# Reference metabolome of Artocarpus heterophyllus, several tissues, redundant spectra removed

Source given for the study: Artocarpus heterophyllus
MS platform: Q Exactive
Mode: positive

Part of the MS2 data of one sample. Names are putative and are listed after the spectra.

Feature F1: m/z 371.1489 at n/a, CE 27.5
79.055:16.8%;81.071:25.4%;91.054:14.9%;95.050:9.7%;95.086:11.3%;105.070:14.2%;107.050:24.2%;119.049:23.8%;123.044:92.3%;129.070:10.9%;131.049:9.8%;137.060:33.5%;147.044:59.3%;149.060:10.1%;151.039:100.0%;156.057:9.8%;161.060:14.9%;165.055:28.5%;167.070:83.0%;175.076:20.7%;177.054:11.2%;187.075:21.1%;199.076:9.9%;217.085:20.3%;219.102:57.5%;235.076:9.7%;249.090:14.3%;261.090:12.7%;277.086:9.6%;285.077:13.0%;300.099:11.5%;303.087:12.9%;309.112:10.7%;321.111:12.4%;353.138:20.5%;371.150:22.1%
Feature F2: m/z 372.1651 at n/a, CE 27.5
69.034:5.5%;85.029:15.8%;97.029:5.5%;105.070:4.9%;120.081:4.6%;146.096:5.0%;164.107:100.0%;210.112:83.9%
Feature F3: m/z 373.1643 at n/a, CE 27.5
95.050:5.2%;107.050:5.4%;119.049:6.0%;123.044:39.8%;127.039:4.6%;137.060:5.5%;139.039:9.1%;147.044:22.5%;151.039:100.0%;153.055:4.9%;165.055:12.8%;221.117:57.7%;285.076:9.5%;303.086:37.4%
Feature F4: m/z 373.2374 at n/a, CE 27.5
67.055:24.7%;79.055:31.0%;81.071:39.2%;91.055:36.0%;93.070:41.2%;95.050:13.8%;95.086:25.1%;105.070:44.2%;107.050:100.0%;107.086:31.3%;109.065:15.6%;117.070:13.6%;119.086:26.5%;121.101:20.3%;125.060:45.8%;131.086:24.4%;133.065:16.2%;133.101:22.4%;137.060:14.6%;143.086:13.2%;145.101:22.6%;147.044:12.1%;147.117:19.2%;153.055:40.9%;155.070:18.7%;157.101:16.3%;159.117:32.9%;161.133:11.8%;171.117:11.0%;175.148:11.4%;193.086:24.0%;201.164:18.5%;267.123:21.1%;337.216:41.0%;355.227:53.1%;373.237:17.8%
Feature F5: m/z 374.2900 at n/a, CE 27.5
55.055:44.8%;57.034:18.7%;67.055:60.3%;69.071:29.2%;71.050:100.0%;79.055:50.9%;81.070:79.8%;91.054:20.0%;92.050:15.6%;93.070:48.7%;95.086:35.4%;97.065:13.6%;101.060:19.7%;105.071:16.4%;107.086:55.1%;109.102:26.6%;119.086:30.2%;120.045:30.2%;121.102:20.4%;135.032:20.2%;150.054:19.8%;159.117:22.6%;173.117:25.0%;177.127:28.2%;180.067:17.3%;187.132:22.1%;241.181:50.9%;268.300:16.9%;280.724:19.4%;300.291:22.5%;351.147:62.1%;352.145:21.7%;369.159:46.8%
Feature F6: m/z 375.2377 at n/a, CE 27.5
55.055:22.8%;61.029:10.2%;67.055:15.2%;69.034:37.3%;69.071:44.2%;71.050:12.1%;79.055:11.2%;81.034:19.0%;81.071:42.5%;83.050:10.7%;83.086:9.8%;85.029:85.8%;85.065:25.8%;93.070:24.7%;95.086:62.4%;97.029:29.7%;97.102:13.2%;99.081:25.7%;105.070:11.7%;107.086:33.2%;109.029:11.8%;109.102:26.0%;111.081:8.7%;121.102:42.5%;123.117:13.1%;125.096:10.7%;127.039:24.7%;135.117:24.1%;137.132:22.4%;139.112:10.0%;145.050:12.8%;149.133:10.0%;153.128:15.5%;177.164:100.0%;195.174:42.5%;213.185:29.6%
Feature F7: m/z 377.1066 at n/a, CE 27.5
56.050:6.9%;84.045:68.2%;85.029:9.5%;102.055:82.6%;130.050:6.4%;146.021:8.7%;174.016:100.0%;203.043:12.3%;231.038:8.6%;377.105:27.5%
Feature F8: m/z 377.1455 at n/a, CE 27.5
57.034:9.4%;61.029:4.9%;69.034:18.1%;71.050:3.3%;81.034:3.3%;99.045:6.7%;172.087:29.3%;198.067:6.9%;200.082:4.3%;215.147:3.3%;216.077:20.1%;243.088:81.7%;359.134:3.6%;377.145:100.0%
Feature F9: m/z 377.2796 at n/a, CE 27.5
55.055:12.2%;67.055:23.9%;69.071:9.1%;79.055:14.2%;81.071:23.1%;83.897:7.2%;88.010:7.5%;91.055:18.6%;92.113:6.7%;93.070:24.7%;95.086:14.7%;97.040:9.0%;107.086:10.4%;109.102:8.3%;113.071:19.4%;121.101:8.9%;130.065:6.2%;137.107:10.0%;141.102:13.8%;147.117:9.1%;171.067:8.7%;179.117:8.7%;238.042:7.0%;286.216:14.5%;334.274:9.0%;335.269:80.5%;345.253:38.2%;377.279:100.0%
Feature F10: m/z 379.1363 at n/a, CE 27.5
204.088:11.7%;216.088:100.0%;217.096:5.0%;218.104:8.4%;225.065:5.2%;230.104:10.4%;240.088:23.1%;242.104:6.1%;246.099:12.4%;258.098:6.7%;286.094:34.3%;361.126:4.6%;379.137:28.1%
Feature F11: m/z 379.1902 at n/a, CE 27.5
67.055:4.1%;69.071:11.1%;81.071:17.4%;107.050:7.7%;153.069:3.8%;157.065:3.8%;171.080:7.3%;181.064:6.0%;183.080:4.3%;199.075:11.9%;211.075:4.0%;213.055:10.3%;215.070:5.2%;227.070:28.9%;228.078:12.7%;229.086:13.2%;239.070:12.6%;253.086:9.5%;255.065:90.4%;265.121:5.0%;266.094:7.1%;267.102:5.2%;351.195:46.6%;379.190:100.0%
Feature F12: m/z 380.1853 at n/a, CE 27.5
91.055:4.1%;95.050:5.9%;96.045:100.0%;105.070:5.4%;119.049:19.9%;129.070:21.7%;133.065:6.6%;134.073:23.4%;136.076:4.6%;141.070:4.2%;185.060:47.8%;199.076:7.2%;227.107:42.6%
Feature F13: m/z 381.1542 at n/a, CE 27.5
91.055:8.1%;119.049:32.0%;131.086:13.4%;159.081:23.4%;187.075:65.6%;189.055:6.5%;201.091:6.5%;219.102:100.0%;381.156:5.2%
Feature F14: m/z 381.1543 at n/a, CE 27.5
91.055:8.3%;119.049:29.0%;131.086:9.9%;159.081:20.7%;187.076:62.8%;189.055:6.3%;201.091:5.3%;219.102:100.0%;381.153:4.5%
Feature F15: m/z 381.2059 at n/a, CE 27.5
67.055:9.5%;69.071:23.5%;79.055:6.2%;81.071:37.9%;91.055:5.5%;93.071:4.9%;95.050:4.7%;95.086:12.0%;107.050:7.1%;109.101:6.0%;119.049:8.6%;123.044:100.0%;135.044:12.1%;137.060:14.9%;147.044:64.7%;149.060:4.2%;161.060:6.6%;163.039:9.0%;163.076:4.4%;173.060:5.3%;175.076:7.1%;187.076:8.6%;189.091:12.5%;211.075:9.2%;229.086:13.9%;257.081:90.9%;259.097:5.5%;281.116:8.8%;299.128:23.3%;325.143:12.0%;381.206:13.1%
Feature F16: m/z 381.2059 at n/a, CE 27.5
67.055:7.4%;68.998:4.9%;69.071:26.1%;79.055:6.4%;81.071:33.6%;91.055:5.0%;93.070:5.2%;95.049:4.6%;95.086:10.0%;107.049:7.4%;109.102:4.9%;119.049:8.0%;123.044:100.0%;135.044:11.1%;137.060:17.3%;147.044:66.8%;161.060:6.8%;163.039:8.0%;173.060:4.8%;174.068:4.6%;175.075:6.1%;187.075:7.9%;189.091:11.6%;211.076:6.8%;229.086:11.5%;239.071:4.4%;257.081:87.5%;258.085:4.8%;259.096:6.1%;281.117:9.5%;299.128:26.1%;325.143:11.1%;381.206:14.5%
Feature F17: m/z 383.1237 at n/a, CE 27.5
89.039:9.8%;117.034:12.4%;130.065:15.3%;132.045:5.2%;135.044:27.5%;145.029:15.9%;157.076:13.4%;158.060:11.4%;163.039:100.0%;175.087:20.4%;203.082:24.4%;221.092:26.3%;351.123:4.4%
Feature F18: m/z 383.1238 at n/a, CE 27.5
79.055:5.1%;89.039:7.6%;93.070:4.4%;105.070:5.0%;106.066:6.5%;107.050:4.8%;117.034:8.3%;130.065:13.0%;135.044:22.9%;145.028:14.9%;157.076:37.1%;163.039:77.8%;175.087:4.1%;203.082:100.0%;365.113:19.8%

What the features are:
F1 (371.1489): The ion is C21H23O6+. Class: Flavonoids.
Fragment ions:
m/z 79.055 C6H7+
m/z 81.071 C6H9+
m/z 91.054 C7H7+
m/z 95.050 C6H7O+
m/z 95.086 C7H11+
m/z 105.070 C8H9+
m/z 107.050 C7H7O+
m/z 119.049 C8H7O+
m/z 123.044 C7H7O2+
m/z 129.070 C10H9+
m/z 131.049 C9H7O+
m/z 137.060 C8H9O2+
m/z 147.044 C9H7O2+
m/z 149.060 C9H9O2+
m/z 151.039 C8H7O3+
m/z 161.060 C10H9O2+
m/z 165.055 C9H9O3+
m/z 167.070 C9H11O3+
m/z 175.076 C11H11O2+
m/z 177.054 C10H9O3+
m/z 187.075 C12H11O2+
m/z 199.076 C13H11O2+
m/z 219.102 C13H15O3+
m/z 235.076 C16H11O2+
m/z 277.086 C18H13O3+ (C3H10O3 lost)
m/z 285.077 C16H13O5+ (C5H10O lost)
m/z 300.099 C17H16O5+•
m/z 303.087 C16H15O6+ (C5H8 lost)
m/z 309.112 C19H17O4+ (C2H6O2 lost)
m/z 353.138 C21H21O5+ (H2O lost)
m/z 371.150 precursor
F2 (372.1651): Likely formula C17H25NO8 ([M+H]+, ion C17H26NO8+). Class: Carboxylic acids and derivatives.
Ranked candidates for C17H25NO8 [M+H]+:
O=C(O)C(Cc1ccccc1)NCCOC1OC(CO)C(O)C(O)C1O (in silico): 0.21
not listed: 0.79
Fragment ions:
m/z 69.034 C4H5O+
m/z 85.029 C4H5O2+
m/z 97.029 C5H5O2+
m/z 105.070 C8H9+
m/z 120.081 C8H10N+
m/z 146.096 C10H12N+
m/z 164.107 C10H14NO+
m/z 210.112 C11H16NO3+
F3 (373.1643): The ion is C21H25O6+.
Fragment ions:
m/z 95.050 C6H7O+
m/z 107.050 C7H7O+
m/z 119.049 C8H7O+
m/z 123.044 C7H7O2+
m/z 127.039 C6H7O3+
m/z 137.060 C8H9O2+
m/z 139.039 C7H7O3+
m/z 147.044 C9H7O2+
m/z 151.039 C8H7O3+
m/z 153.055 C8H9O3+
m/z 165.055 C9H9O3+
m/z 221.117 C13H17O3+
m/z 285.076 C16H13O5+ (C5H12O lost)
m/z 303.086 C16H15O6+ (C5H10 lost)
F4 (373.2374): The ion is C23H33O4+. Class: Steroids and steroid derivatives.
Fragment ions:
m/z 67.055 C5H7+
m/z 79.055 C6H7+
m/z 81.071 C6H9+
m/z 91.055 C7H7+
m/z 93.070 C7H9+
m/z 95.050 C6H7O+
m/z 95.086 C7H11+
m/z 105.070 C8H9+
m/z 107.050 C7H7O+
m/z 107.086 C8H11+
m/z 109.065 C7H9O+
m/z 117.070 C9H9+
m/z 119.086 C9H11+
m/z 121.101 C9H13+
m/z 125.060 C7H9O2+
m/z 131.086 C10H11+
m/z 133.065 C9H9O+
m/z 133.101 C10H13+
m/z 137.060 C8H9O2+
m/z 143.086 C11H11+
m/z 145.101 C11H13+
m/z 147.044 C9H7O2+
m/z 147.117 C11H15+
m/z 153.055 C8H9O3+
m/z 155.070 C8H11O3+
m/z 157.101 C12H13+
m/z 159.117 C12H15+
m/z 161.133 C12H17+
m/z 171.117 C13H15+
m/z 175.148 C13H19+
m/z 193.086 C11H13O3+
m/z 201.164 C15H21+
m/z 355.227 C23H31O3+ (H2O lost)
m/z 373.237 precursor
F5 (374.2900): The ion is C20H40NO5+.
Fragment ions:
m/z 55.055 C4H7+
m/z 57.034 C3H5O+
m/z 67.055 C5H7+
m/z 69.071 C5H9+
m/z 71.050 C4H7O+
m/z 79.055 C6H7+
m/z 81.070 C6H9+
m/z 91.054 C7H7+
m/z 93.070 C7H9+
m/z 95.086 C7H11+
m/z 97.065 C6H9O+
m/z 101.060 C5H9O2+
m/z 105.071 C8H9+
m/z 107.086 C8H11+
m/z 109.102 C8H13+
m/z 119.086 C9H11+
m/z 121.102 C9H13+
m/z 150.054 C8H8NO2+
m/z 159.117 C12H15+
m/z 173.117 C9H17O3+
m/z 177.127 C12H17O+
m/z 187.132 C10H19O3+
m/z 241.181 C14H25O3+
m/z 268.300 C18H38N+
m/z 300.291 C18H38NO2+ (C2H2O3 lost)
F6 (375.2377): The ion is C19H35O7+.
Fragment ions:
m/z 55.055 C4H7+
m/z 61.029 C2H5O2+
m/z 67.055 C5H7+
m/z 69.034 C4H5O+
m/z 69.071 C5H9+
m/z 71.050 C4H7O+
m/z 79.055 C6H7+
m/z 81.034 C5H5O+
m/z 81.071 C6H9+
m/z 83.050 C5H7O+
m/z 83.086 C6H11+
m/z 85.029 C4H5O2+
m/z 85.065 C5H9O+
m/z 93.070 C7H9+
m/z 95.086 C7H11+
m/z 97.029 C5H5O2+
m/z 97.102 C7H13+
m/z 99.081 C6H11O+
m/z 105.070 C8H9+
m/z 107.086 C8H11+
m/z 109.029 C6H5O2+
m/z 109.102 C8H13+
m/z 111.081 C7H11O+
m/z 121.102 C9H13+
m/z 123.117 C9H15+
m/z 125.096 C8H13O+
m/z 127.039 C6H7O3+
m/z 135.117 C10H15+
m/z 137.132 C10H17+
m/z 139.112 C9H15O+
m/z 145.050 C6H9O4+
m/z 149.133 C11H17+
m/z 153.128 C10H17O+
m/z 177.164 C13H21+
m/z 195.174 C13H23O+
m/z 213.185 C13H25O2+
F7 (377.1066): Likely formula C14H15F3N4O5 ([M+H]+, ion C14H16F3N4O5+). Class: Carboxylic acids and derivatives.
Ranked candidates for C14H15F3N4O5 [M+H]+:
NC(=O)CCC(NC(=O)CNC(=O)c1cnccc1C(F)(F)F)C(=O)O (in silico): 0.15
NC(=O)C(CCC(=O)O)NC(=O)CNC(=O)c1cnccc1C(F)(F)F (in silico): 0.08
not listed: 0.77
Fragment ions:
m/z 56.050 C3H6N+
m/z 84.045 C4H6NO+
m/z 85.029 C4H5O2+
m/z 102.055 C4H8NO2+
m/z 130.050 C5H8NO3+
m/z 146.021 C6H3F3N+
m/z 377.105 precursor
F8 (377.1455): Level 2: Riboflavin | C17H20N4O6 | [M+H]+ | Cc1cc2nc3c(=O)[nH]c(=O)nc-3n(CC(O)C(O)C(O)CO)c2cc1C.
Fragment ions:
m/z 57.034 C3H5O+
m/z 61.029 C2H5O2+
m/z 69.034 C4H5O+
m/z 71.050 C4H7O+
m/z 81.034 C5H5O+
m/z 99.045 C5H7O2+
m/z 172.087 C10H10N3+
m/z 198.067 C11H8N3O+
m/z 200.082 C11H10N3O+
m/z 216.077 C11H10N3O2+
m/z 377.145 precursor
F9 (377.2796): The ion is C22H37N2O3+.
Fragment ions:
m/z 55.055 C4H7+
m/z 67.055 C5H7+
m/z 69.071 C5H9+
m/z 79.055 C6H7+
m/z 81.071 C6H9+
m/z 91.055 C7H7+
m/z 93.070 C7H9+
m/z 95.086 C7H11+
m/z 97.040 C4H5N2O+
m/z 107.086 C8H11+
m/z 109.102 C8H13+
m/z 113.071 C5H9N2O+
m/z 121.101 C9H13+
m/z 130.065 C9H8N+
m/z 137.107 C8H13N2+
m/z 141.102 C7H13N2O+
m/z 147.117 C11H15+
m/z 179.117 C10H15N2O+
m/z 334.274 C21H36NO2+ (HNCO lost)
m/z 335.269 C20H35N2O2+ (C2H2O lost)
m/z 345.253 C21H33N2O2+ (CH4O lost)
m/z 377.279 precursor
F10 (379.1363): Likely formula C15H18N6O6 ([M+H]+, ion C15H19N6O6+).
Ranked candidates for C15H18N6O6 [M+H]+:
COC(=O)NC(C(=O)O)C(O)Cc1c(C)nc2n(C)c3nc[nH]c3c(=O)n12 (in silico): 0.22
not listed: 0.78
Fragment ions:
m/z 204.088 C9H10N5O+
m/z 216.088 C10H10N5O+
m/z 230.104 C11H12N5O+
m/z 246.099 C11H12N5O2+
m/z 286.094 C13H12N5O3+ (C2H7NO3 lost)
m/z 361.126 C15H17N6O5+ (H2O lost)
m/z 379.137 precursor
F11 (379.1902): Best ion formula, uncertain: C24H27O4+. Class: 2-arylbenzofuran flavonoids.
Fragment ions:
m/z 67.055 C5H7+
m/z 69.071 C5H9+
m/z 81.071 C6H9+
m/z 107.050 C7H7O+
m/z 153.069 C12H9+
m/z 157.065 C11H9O+
m/z 171.080 C12H11O+
m/z 181.064 C13H9O+
m/z 183.080 C13H11O+
m/z 199.075 C13H11O2+
m/z 211.075 C14H11O2+
m/z 213.055 C13H9O3+
m/z 215.070 C13H11O3+
m/z 227.070 C14H11O3+
m/z 228.078 C14H12O3+•
m/z 229.086 C14H13O3+
m/z 239.070 C15H11O3+
m/z 253.086 C16H13O3+
m/z 255.065 C15H11O4+
m/z 267.102 C17H15O3+
m/z 351.195 C23H27O3+ (CO lost)
m/z 379.190 precursor
F12 (380.1853): The ion is C23H26NO4+. Class: Benzene and substituted derivatives.
Fragment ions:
m/z 91.055 C7H7+
m/z 95.050 C6H7O+
m/z 96.045 C5H6NO+
m/z 105.070 C8H9+
m/z 119.049 C8H7O+
m/z 129.070 C10H9+
m/z 133.065 C9H9O+
m/z 134.073 C9H10O+•
m/z 141.070 C11H9+
m/z 185.060 C12H9O2+
m/z 199.076 C13H11O2+
m/z 227.107 C15H15O2+
F13 (381.1542): Likely formula C19H24O8 ([M+H]+, ion C19H25O8+).
Fragment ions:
m/z 91.055 C7H7+
m/z 119.049 C8H7O+
m/z 131.086 C10H11+
m/z 159.081 C11H11O+
m/z 187.075 C12H11O2+
m/z 189.055 C11H9O3+
m/z 201.091 C13H13O2+
m/z 219.102 C13H15O3+
m/z 381.156 precursor
F14 (381.1543): Likely formula C19H24O8 ([M+H]+, ion C19H25O8+).
Fragment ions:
m/z 91.055 C7H7+
m/z 119.049 C8H7O+
m/z 131.086 C10H11+
m/z 159.081 C11H11O+
m/z 187.076 C12H11O2+
m/z 189.055 C11H9O3+
m/z 201.091 C13H13O2+
m/z 219.102 C13H15O3+
m/z 381.153 precursor
F15 (381.2059): Likely formula C24H28O4 ([M+H]+, ion C24H29O4+).
Fragment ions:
m/z 67.055 C5H7+
m/z 69.071 C5H9+
m/z 79.055 C6H7+
m/z 81.071 C6H9+
m/z 91.055 C7H7+
m/z 93.071 C7H9+
m/z 95.050 C6H7O+
m/z 95.086 C7H11+
m/z 107.050 C7H7O+
m/z 109.101 C8H13+
m/z 119.049 C8H7O+
m/z 123.044 C7H7O2+
m/z 135.044 C8H7O2+
m/z 137.060 C8H9O2+
m/z 147.044 C9H7O2+
m/z 149.060 C9H9O2+
m/z 161.060 C10H9O2+
m/z 163.039 C9H7O3+
m/z 163.076 C10H11O2+
m/z 173.060 C11H9O2+
m/z 175.076 C11H11O2+
m/z 187.076 C12H11O2+
m/z 189.091 C12H13O2+
m/z 211.075 C14H11O2+
m/z 229.086 C14H13O3+
m/z 257.081 C15H13O4+
m/z 259.097 C15H15O4+
m/z 299.128 C18H19O4+ (C6H10 lost)
m/z 381.206 precursor
F16 (381.2059): Likely formula C24H28O4 ([M+H]+, ion C24H29O4+).
Fragment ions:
m/z 67.055 C5H7+
m/z 68.998 C3HO2+
m/z 69.071 C5H9+
m/z 79.055 C6H7+
m/z 81.071 C6H9+
m/z 91.055 C7H7+
m/z 93.070 C7H9+
m/z 95.049 C6H7O+
m/z 95.086 C7H11+
m/z 107.049 C7H7O+
m/z 109.102 C8H13+
m/z 119.049 C8H7O+
m/z 123.044 C7H7O2+
m/z 135.044 C8H7O2+
m/z 137.060 C8H9O2+
m/z 147.044 C9H7O2+
m/z 161.060 C10H9O2+
m/z 163.039 C9H7O3+
m/z 173.060 C11H9O2+
m/z 175.075 C11H11O2+
m/z 187.075 C12H11O2+
m/z 189.091 C12H13O2+
m/z 211.076 C14H11O2+
m/z 229.086 C14H13O3+
m/z 239.071 C15H11O3+
m/z 257.081 C15H13O4+
m/z 259.096 C15H15O4+
m/z 281.117 C18H17O3+
m/z 299.128 C18H19O4+ (C6H10 lost)
m/z 325.143 C20H21O4+ (C4H8 lost)
m/z 381.206 precursor
F17 (383.1237): Likely formula C20H18N2O6 ([M+H]+, ion C20H19N2O6+).
Fragment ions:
m/z 89.039 C7H5+
m/z 117.034 C8H5O+
m/z 130.065 C9H8N+
m/z 132.045 C8H6NO+
m/z 135.044 C8H7O2+
m/z 145.029 C9H5O2+
m/z 157.076 C10H9N2+
m/z 158.060 C10H8NO+
m/z 163.039 C9H7O3+
m/z 175.087 C10H11N2O+
m/z 203.082 C11H11N2O2+
m/z 221.092 C11H13N2O3+
F18 (383.1238): Likely formula C20H18N2O6 ([M+H]+, ion C20H19N2O6+).
Fragment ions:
m/z 79.055 C6H7+
m/z 89.039 C7H5+
m/z 93.070 C7H9+
m/z 105.070 C8H9+
m/z 106.066 C7H8N+
m/z 107.050 C7H7O+
m/z 117.034 C8H5O+
m/z 130.065 C9H8N+
m/z 135.044 C8H7O2+
m/z 145.028 C9H5O2+
m/z 157.076 C10H9N2+
m/z 163.039 C9H7O3+
m/z 175.087 C10H11N2O+
m/z 203.082 C11H11N2O2+
m/z 365.113 C20H17N2O5+ (H2O lost)
